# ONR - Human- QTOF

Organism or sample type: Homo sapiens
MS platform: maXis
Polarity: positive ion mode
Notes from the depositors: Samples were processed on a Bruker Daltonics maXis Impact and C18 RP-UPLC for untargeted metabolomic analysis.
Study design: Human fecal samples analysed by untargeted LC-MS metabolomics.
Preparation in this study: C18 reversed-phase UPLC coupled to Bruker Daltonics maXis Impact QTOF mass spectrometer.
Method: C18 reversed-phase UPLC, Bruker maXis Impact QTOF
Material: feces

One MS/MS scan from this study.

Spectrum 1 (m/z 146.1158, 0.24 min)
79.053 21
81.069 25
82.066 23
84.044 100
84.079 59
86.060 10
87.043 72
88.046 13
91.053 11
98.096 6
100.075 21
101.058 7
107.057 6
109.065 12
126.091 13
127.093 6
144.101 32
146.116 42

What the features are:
1 (146.1158): Composition C7H16NO2+; not identified further. Estimated probability 0.98.
Peaks: 79.053 C6H7+ (CH9NO2 lost); 81.069 C6H9+ (CH7NO2 lost); 82.066 C5H8N+ (C2H8O2 lost); 84.044 C4H6NO+ (C3H10O lost); 84.079 C5H10N+ (C2H6O2 lost); 86.060 C4H8NO+ (C3H8O lost); 87.043 C4H7O2+ (C3H9N lost); 98.096 C6H12N+ (CH4O2 lost); 100.075 C5H10NO+ (C2H6O lost); 101.058 C5H9O2+ (C2H7N lost); 146.116 C7H16NO2+ (precursor)
